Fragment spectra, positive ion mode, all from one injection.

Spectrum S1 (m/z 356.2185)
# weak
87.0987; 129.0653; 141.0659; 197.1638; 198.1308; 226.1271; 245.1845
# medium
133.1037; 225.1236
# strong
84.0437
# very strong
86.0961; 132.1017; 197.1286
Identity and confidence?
Ion formula C17H30N3O5+; adduct and structure open. RT = 2.8 min.
Peak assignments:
- 225.1236 C11H17N2O3+
- 197.1286 C10H17N2O2+
- 132.1017 C6H14NO2+
- 86.0961 C5H12N+
- 84.0437 C4H6NO+

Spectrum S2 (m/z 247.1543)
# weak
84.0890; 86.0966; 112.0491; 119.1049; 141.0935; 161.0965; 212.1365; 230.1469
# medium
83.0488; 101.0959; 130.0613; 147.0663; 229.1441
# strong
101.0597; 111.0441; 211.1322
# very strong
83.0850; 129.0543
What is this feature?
Likely formula C12H22O5 ([M+H]+, ion C12H23O5+). RT = 2.9 min.
Chance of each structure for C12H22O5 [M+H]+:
- 6-(6-hydroxyhexoxy)-6-oxohexanoic acid, O=C(O)CCCCC(=O)OCCCCCCO (in silico) (0.06)
- 6-(3-hydroxyhexoxy)-6-oxohexanoic acid, CCCC(O)CCOC(=O)CCCCC(=O)O (0.06)
- 6-(4-hydroxyhexoxy)-6-oxohexanoic acid, CCC(O)CCCOC(=O)CCCCC(=O)O (0.04)
- 6-(2-hydroxyhexoxy)-6-oxohexanoic acid, CCCCC(O)COC(=O)CCCCC(=O)O (0.04)
- none of these (0.80)
Peak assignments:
- 229.1441 C12H21O4+ (loss of H2O)
- 211.1322 C12H19O3+ (loss of 2 H2O)
- 147.0663 C6H11O4+
- 129.0543 C6H9O3+
- 111.0441 C6H7O2+
- 101.0959 C6H13O+
- 101.0597 C5H9O2+
- 83.0850 C6H11+
- 83.0488 C5H7O+

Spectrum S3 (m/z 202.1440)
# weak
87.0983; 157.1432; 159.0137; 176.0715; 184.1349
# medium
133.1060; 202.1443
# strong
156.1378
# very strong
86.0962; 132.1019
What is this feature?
Likely formula C10H19NO3 ([M+H]+, ion C10H20NO3+). RT = 2.9 min.
Peak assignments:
- 202.1443 C10H20NO3+ precursor
- 156.1378 C9H18NO+ (loss of CH2O2)
- 132.1019 C6H14NO2+ (loss of C4H6O)
- 86.0962 C5H12N+

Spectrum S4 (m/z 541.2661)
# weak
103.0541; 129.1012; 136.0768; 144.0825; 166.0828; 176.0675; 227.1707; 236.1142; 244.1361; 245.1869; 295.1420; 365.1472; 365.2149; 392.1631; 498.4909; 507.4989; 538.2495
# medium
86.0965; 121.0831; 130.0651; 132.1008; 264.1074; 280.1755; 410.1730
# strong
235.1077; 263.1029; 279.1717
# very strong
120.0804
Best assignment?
Likely formula C28H36N4O7 ([M+H]+, ion C28H37N4O7+). RT = 2.9 min.
Peak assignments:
- 410.1730 C22H24N3O5+
- 279.1717 C15H23N2O3+
- 263.1029 C13H15N2O4+
- 236.1142 C9H18NO6+
- 235.1077 C12H15N2O3+
- 130.0651 C9H8N+
- 120.0804 C8H10N+
- 86.0965 C5H12N+

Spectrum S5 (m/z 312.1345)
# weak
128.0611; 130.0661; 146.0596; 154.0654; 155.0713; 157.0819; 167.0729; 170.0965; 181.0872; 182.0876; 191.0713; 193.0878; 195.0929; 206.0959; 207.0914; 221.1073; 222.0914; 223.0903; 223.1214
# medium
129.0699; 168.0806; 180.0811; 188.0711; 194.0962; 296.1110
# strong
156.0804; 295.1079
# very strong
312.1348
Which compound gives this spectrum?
Likely formula C17H17N3O3 ([M+H]+, ion C17H18N3O3+). RT = 2.9 min.
Peak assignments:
- 312.1348 C17H18N3O3+ precursor
- 295.1079 C17H15N2O3+ (loss of NH3)
- 222.0914 C15H12NO+ (loss of C2H6N2O2)
- 221.1073 C15H13N2+ (loss of C2H5NO3)
- 207.0914 C14H11N2+
- 206.0959 C15H12N+
- 195.0929 C13H11N2+
- 194.0962 C14H12N+
- 191.0713 C11H11O3+
- 188.0711 C11H10NO2+
- 180.0811 C13H10N+
- 170.0965 C12H12N+
- 168.0806 C12H10N+
- 167.0729 C12H9N+•
- 156.0804 C11H10N+
- 155.0713 C8H11O3+
- 154.0654 C11H8N+
- 146.0596 C9H8NO+
- 130.0661 C9H8N+
- 129.0699 C10H9+

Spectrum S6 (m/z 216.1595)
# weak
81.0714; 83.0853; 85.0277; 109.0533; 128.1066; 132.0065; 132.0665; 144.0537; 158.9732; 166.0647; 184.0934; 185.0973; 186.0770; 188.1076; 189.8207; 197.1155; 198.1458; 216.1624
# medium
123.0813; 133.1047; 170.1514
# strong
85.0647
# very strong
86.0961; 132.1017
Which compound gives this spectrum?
Likely formula C11H21NO3 ([M+H]+, ion C11H22NO3+). Class: Carboxylic acids and derivatives. RT = 3.1 min.
Chance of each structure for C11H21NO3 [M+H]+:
- 4-methyl-2-(3-methylbutanoylamino)pentanoic acid, CC(C)CC(=O)NC(CC(C)C)C(=O)O (in silico) (0.05)
- 4-methyl-2-(2-methylbutanoylamino)pentanoic acid, CCC(C)C(=O)NC(CC(C)C)C(=O)O (0.05)
- none of these (0.90)
Peak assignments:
- 216.1624 C11H22NO3+ precursor
- 132.1017 C6H14NO2+ (loss of C5H8O)
- 123.0813 C8H11O+ (loss of C3H11NO2)
- 86.0961 C5H12N+
- 85.0647 C5H9O+

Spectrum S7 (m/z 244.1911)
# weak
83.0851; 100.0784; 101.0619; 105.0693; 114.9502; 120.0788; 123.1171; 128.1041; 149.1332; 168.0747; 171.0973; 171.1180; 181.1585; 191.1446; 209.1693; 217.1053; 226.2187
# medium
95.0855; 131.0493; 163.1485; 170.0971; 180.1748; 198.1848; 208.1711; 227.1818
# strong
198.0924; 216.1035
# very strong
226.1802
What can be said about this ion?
Likely formula C13H25NO3 ([M+H]+, ion C13H26NO3+). RT = 3.2 min.
Peak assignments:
- 226.1802 C13H24NO2+ (loss of H2O)
- 208.1711 C13H22NO+ (loss of 2 H2O)
- 198.1848 C12H24NO+ (loss of CH2O2)
- 181.1585 C12H21O+ (loss of CH5NO2)
- 180.1748 C12H22N+ (loss of CH2O2 + H2O)
- 163.1485 C12H19+ (loss of CH7NO3)
- 95.0855 C7H11+

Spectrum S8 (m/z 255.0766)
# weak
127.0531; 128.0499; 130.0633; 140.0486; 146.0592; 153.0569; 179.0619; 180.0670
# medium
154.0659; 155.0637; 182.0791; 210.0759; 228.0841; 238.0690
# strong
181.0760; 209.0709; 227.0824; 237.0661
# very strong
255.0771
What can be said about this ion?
Likely formula C14H10N2O3 ([M+H]+, ion C14H11N2O3+). RT = 3.3 min.
Chance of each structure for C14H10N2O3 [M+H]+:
- 9H-Pyrido(3,4-b)indole-3-carboxylic acid, 1-acetyl-, CC(=O)c1nc(C(=O)O)cc2c1[nH]c1ccccc12 (0.15)
- O=C(O)c1cc2c([nH]c3ccccc32)c(C=CO)n1 (in silico) (0.10)
- none of these (0.75)
Peak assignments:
- 255.0771 C14H11N2O3+ precursor
- 237.0661 C14H9N2O2+ (loss of H2O)
- 227.0824 C13H11N2O2+ (loss of CO)
- 209.0709 C13H9N2O+ (loss of CH2O2)
- 181.0760 C12H9N2+ (loss of C2H2O3)
- 154.0659 C11H8N+
- 128.0499 C9H6N+

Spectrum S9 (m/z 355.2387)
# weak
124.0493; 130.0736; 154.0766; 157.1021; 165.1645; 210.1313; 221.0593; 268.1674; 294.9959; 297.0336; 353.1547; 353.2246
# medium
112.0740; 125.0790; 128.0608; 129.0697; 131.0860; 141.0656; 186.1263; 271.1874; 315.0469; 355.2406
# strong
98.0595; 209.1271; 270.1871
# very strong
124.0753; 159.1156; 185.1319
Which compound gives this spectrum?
Ion formula C22H31N2O2+; adduct and structure open. RT = 3.6 min.
Peak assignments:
- 355.2406 C22H31N2O2+ precursor
- 270.1871 C18H24NO+ (loss of C4H7NO)
- 185.1319 C14H17+
- 141.0656 C6H9N2O2+
- 131.0860 C10H11+
- 129.0697 C10H9+
- 124.0753 C7H10NO+
- 98.0595 C5H8NO+

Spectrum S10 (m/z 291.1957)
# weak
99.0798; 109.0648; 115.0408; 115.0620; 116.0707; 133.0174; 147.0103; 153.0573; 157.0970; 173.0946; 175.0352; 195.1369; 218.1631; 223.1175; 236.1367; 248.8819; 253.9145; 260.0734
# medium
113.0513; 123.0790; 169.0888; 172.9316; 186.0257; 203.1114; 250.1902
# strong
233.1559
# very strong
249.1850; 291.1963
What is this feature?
Ion formula C18H27O3+; adduct and structure open. RT = 4.7 min.
Chance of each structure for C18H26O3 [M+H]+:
- Inocoterone acetate, CCC1=C2CCC3(C)C(OC(C)=O)CCC3C2CCC1=O (0.32)
- COc1cc(C)c(OC(C)=O)c2c1C(C)CCC2C(C)C (0.08)
- 1-[2-hydroxy-4-methyl-6-(2-oxopropyl)phenyl]octan-1-one, CCCCCCCC(=O)c1c(O)cc(C)cc1CC(C)=O (0.08)
- none of these (0.52)
Peak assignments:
- 291.1963 C18H27O3+ precursor
- 249.1850 C16H25O2+ (loss of C2H2O)
- 109.0648 C7H9O+
- 99.0798 C6H11O+

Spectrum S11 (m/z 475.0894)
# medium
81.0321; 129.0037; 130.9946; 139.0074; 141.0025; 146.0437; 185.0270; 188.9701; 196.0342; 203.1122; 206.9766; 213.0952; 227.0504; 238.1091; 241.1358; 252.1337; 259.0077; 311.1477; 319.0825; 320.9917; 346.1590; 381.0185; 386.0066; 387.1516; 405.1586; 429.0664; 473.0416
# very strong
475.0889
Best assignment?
Not annotated. RT = 4.9 min

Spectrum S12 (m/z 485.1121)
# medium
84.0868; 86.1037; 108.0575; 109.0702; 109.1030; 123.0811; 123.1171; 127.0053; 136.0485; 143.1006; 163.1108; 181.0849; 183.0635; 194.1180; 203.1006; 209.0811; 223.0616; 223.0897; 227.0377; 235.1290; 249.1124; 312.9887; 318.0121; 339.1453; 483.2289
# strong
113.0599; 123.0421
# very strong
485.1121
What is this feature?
Ion formula C23H21F3N2NaO3S+; adduct and structure open. This ion alone may not settle the call. RT = 6.8 min.
Peak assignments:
- 485.1121 C23H21F3N2NaO3S+ precursor
- 123.1171 C9H15+
- 113.0599 C6H9O2+

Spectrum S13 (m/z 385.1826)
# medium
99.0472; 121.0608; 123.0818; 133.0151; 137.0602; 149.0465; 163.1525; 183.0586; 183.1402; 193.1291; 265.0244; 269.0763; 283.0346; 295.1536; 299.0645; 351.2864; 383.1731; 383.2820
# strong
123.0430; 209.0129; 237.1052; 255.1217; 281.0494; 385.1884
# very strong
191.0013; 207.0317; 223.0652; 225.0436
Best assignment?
No confident match or formula. RT = 7.4 min

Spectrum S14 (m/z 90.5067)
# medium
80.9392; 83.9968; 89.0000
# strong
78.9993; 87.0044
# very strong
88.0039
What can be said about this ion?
No annotation. RT = 7.8 min

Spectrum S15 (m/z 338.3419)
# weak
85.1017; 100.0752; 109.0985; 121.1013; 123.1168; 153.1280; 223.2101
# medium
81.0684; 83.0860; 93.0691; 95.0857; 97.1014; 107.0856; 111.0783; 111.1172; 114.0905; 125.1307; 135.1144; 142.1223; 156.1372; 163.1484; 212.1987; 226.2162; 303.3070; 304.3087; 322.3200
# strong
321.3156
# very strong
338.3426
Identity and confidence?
Likely formula C22H43NO ([M+H]+, ion C22H44NO+). RT = 8.0 min.
Peak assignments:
- 338.3426 C22H44NO+ precursor
- 321.3156 C22H41O+ (loss of NH3)
- 303.3070 C22H39+ (loss of H2O + NH3)
- 226.2162 C14H28NO+
- 163.1484 C12H19+
- 153.1280 C10H17O+
- 142.1223 C8H16NO+
- 123.1168 C9H15+
- 121.1013 C9H13+
- 111.1172 C8H15+
- 107.0856 C8H11+
- 100.0752 C5H10NO+
- 97.1014 C7H13+
- 95.0857 C7H11+
- 93.0691 C7H9+
- 85.1017 C6H13+
- 83.0860 C6H11+

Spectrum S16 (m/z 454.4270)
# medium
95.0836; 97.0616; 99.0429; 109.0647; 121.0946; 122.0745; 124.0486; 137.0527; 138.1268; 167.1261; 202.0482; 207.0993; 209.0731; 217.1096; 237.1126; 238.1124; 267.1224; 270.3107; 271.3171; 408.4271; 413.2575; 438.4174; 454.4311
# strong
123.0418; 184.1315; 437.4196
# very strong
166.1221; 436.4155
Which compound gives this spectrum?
Ion formula C28H56NO3+; adduct and structure open. RT = 8.0 min.
Peak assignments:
- 454.4311 C28H56NO3+ precursor
- 436.4155 C28H54NO2+ (loss of H2O)
- 166.1221 C10H16NO+
- 109.0647 C7H9O+

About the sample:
Organism or sample type: Eggerthella lenta
Instrument: maXis
Preparation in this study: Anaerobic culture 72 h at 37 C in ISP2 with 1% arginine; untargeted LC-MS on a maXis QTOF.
Sample: method: maXis; medium: ISP2 with 1% arginine; strain: CC75D52; time: 72 h; setting: anaerobic, 37 C
Data set: UCSF E lenta cultures of 30 isolates
Tags: culture
